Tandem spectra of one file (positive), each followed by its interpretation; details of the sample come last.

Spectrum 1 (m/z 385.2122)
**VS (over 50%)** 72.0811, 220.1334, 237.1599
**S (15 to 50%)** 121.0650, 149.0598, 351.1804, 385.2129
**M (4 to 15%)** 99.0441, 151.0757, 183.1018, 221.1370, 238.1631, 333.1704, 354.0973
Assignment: Ion formula C22H29N2O4+; adduct and structure open. Retention time: 194 s.
Peaks: m/z 72.0811 C4H10N+ | m/z 99.0441 C5H7O2+ | m/z 121.0650 C8H9O+ | m/z 149.0598 C9H9O2+ | m/z 151.0757 C9H11O2+ | m/z 183.1018 C10H15O3+ | m/z 220.1334 C13H18NO2+ | m/z 237.1599 C13H21N2O2+ | m/z 385.2129 C22H29N2O4+ (precursor)

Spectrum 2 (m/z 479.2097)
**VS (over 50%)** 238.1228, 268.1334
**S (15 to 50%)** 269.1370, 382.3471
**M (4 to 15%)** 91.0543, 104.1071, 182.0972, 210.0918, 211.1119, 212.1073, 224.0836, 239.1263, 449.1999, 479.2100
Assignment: C28H32ClN2O3+; most likely C28H31ClN2O3 as [M+H]+. No structure assigned. Retention time: 224 s.
Peaks: m/z 91.0543 C7H7+ | m/z 104.1071 C5H14NO+ | m/z 182.0972 C13H12N+ | m/z 210.0918 C14H12NO+ | m/z 211.1119 C15H15O+ | m/z 212.1073 C14H14NO+ | m/z 224.0836 C12H15ClNO+ | m/z 238.1228 C16H16NO+ | m/z 268.1334 C17H18NO2+ | m/z 449.1999 C27H30ClN2O2+ (CH2O lost) | m/z 479.2100 C28H32ClN2O3+ (precursor)

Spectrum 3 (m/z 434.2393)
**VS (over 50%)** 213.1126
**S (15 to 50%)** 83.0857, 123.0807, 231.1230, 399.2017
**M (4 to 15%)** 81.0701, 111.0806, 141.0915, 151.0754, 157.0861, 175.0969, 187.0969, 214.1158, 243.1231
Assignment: C20H36NO9+; most likely C20H32O9 as [M+NH4]+. No structure assigned. Retention time: 220 s.
Peaks: m/z 81.0701 C6H9+ | m/z 83.0857 C6H11+ | m/z 111.0806 C7H11O+ | m/z 123.0807 C8H11O+ | m/z 141.0915 C8H13O2+ | m/z 151.0754 C9H11O2+ | m/z 157.0861 C8H13O3+ | m/z 175.0969 C8H15O4+ | m/z 187.0969 C9H15O4+ | m/z 213.1126 C11H17O4+ | m/z 231.1230 C11H19O5+ | m/z 243.1231 C12H19O5+ | m/z 399.2017 C20H31O8+ (H2O + NH3 lost)

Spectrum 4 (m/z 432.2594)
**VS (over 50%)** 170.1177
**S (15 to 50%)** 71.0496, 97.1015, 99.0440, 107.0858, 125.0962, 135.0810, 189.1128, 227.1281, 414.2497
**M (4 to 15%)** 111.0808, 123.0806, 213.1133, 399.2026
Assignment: Ion formula C21H38NO8+; adduct and structure open. Retention time: 224 s.
Peaks: m/z 71.0496 C4H7O+ | m/z 97.1015 C7H13+ | m/z 99.0440 C5H7O2+ | m/z 107.0858 C8H11+ | m/z 111.0808 C7H11O+ | m/z 123.0806 C8H11O+ | m/z 125.0962 C8H13O+ | m/z 135.0810 C9H11O+ | m/z 170.1177 C9H16NO2+ | m/z 189.1128 C9H17O4+ | m/z 213.1133 C11H17O4+ | m/z 227.1281 C12H19O4+ | m/z 414.2497 C21H36NO7+ (H2O lost)

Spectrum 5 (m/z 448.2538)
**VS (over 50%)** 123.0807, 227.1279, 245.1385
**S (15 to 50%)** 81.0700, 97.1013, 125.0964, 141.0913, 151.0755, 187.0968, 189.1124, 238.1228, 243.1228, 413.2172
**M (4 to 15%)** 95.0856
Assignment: Ion formula C21H38NO9+; adduct and structure open. Retention time: 230 s.
Peaks: m/z 81.0700 C6H9+ | m/z 95.0856 C7H11+ | m/z 97.1013 C7H13+ | m/z 123.0807 C8H11O+ | m/z 125.0964 C8H13O+ | m/z 141.0913 C8H13O2+ | m/z 151.0755 C9H11O2+ | m/z 187.0968 C9H15O4+ | m/z 189.1124 C9H17O4+ | m/z 227.1279 C12H19O4+ | m/z 238.1228 C16H16NO+ | m/z 243.1228 C12H19O5+ | m/z 245.1385 C12H21O5+ | m/z 413.2172 C21H33O8+ (H2O + NH3 lost)

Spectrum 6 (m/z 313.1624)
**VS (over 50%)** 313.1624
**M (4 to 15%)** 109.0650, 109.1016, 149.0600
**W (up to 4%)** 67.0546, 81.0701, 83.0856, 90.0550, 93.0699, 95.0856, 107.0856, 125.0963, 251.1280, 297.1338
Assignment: C14H26NaO6+; most likely C14H26O6 as [M+Na]+. No structure assigned. Another ion of the same compound would help confirm this. Retention time: 234 s.
Peaks: m/z 67.0546 C5H7+ | m/z 81.0701 C6H9+ | m/z 83.0856 C6H11+ | m/z 93.0699 C7H9+ | m/z 95.0856 C7H11+ | m/z 107.0856 C8H11+ | m/z 109.0650 C7H9O+ | m/z 109.1016 C8H13+ | m/z 125.0963 C8H13O+ | m/z 149.0600 C9H9O2+ | m/z 313.1624 C14H26NaO6+ (precursor)

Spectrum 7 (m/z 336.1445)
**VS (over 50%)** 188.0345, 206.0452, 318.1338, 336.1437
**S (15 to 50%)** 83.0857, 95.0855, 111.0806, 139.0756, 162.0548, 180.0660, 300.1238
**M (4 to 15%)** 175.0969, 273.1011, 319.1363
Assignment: C17H22NO6+; most likely C17H21NO6 as [M+H]+. No structure assigned. Retention time: 224 s.
Possible structures for C17H21NO6 [M+H]+ (probability): O=C(O)CCCCCCC(=O)NC(=Cc1ccc(O)cc1)C(=O)O (in silico), p=0.07 | O=C(O)CCCCCCC(=O)C=CNc1ccc(O)c(C(=O)O)c1 (in silico), p=0.06 | none of these, p=0.87
Peaks: m/z 83.0857 C6H11+ | m/z 95.0855 C7H11+ | m/z 111.0806 C7H11O+ | m/z 139.0756 C8H11O2+ | m/z 162.0548 C9H8NO2+ | m/z 175.0969 C8H15O4+ | m/z 180.0660 C9H10NO3+ | m/z 188.0345 C10H6NO3+ | m/z 206.0452 C10H8NO4+ | m/z 273.1011 C15H15NO4+• | m/z 300.1238 C17H18NO4+ (2 H2O lost) | m/z 318.1338 C17H20NO5+ (H2O lost) | m/z 336.1437 C17H22NO6+ (precursor)

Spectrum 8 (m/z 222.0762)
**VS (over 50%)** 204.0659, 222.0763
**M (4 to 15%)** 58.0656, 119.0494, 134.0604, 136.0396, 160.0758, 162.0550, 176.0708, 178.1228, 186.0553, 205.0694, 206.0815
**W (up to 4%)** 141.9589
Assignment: Best ion formula, uncertain: C11H12NO4+. Retention time: 180 s.
Peaks: m/z 58.0656 C3H8N+ | m/z 119.0494 C8H7O+ | m/z 134.0604 C8H8NO+ (C3H4O3 lost) | m/z 136.0396 C7H6NO2+ (C4H6O2 lost) | m/z 160.0758 C10H10NO+ (CH2O3 lost) | m/z 162.0550 C9H8NO2+ (C2H4O2 lost) | m/z 176.0708 C10H10NO2+ (CH2O2 lost) | m/z 186.0553 C11H8NO2+ (2 H2O lost) | m/z 204.0659 C11H10NO3+ (H2O lost) | m/z 222.0763 C11H12NO4+ (precursor)

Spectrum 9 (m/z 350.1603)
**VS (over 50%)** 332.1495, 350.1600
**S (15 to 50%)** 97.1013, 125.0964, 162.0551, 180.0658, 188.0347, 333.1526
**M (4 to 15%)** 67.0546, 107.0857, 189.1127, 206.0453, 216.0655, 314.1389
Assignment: C18H24NO6+; most likely C18H23NO6 as [M+H]+. No structure assigned. Retention time: 239 s.
Peaks: m/z 67.0546 C5H7+ | m/z 97.1013 C7H13+ | m/z 107.0857 C8H11+ | m/z 125.0964 C8H13O+ | m/z 162.0551 C9H8NO2+ | m/z 180.0658 C9H10NO3+ | m/z 188.0347 C10H6NO3+ | m/z 189.1127 C9H17O4+ | m/z 206.0453 C10H8NO4+ | m/z 216.0655 C12H10NO3+ | m/z 314.1389 C18H20NO4+ (2 H2O lost) | m/z 332.1495 C18H22NO5+ (H2O lost) | m/z 350.1600 C18H24NO6+ (precursor)

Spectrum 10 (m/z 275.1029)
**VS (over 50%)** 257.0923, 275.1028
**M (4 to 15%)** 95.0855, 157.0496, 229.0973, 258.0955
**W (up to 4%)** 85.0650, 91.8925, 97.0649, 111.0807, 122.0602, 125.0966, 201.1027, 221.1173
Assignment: C14H15N2O4+; most likely C14H14N2O4 as [M+H]+. No structure assigned. Retention time: 218 s.
Peaks: m/z 85.0650 C5H9O+ | m/z 95.0855 C7H11+ | m/z 97.0649 C6H9O+ | m/z 111.0807 C7H11O+ | m/z 122.0602 C7H8NO+ | m/z 157.0496 C7H9O4+ | m/z 229.0973 C13H13N2O2+ (CH2O2 lost) | m/z 257.0923 C14H13N2O3+ (H2O lost) | m/z 275.1028 C14H15N2O4+ (precursor)

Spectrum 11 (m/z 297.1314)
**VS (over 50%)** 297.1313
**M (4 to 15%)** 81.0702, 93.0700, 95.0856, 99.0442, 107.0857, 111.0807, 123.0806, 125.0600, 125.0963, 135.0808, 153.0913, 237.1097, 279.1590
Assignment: C13H22NaO6+; most likely C13H22O6 as [M+Na]+. No structure assigned. Retention time: 185 s.
Peaks: m/z 81.0702 C6H9+ | m/z 93.0700 C7H9+ | m/z 95.0856 C7H11+ | m/z 99.0442 C5H7O2+ | m/z 107.0857 C8H11+ | m/z 111.0807 C7H11O+ | m/z 123.0806 C8H11O+ | m/z 125.0600 C7H9O2+ | m/z 125.0963 C8H13O+ | m/z 135.0808 C9H11O+ | m/z 153.0913 C9H13O2+ | m/z 237.1097 C11H18NaO4+ (C2H4O2 lost) | m/z 297.1313 C13H22NaO6+ (precursor)

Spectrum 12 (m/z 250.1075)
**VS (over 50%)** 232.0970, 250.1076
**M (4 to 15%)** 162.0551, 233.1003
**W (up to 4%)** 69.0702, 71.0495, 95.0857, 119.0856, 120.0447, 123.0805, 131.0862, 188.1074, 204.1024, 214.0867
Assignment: C13H16NO4+; most likely C13H15NO4 as [M+H]+. No structure assigned. Retention time: 229 s.
Peaks: m/z 162.0551 C9H8NO2+ (C4H8O2 lost) | m/z 188.1074 C12H14NO+ (CH2O3 lost) | m/z 232.0970 C13H14NO3+ (H2O lost) | m/z 250.1076 C13H16NO4+ (precursor)

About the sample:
Source: Homo sapiens
Instrument: Q Exactive
Study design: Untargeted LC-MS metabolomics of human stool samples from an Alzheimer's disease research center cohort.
Material: stool
Title: U19 Stanford ADRC Samples
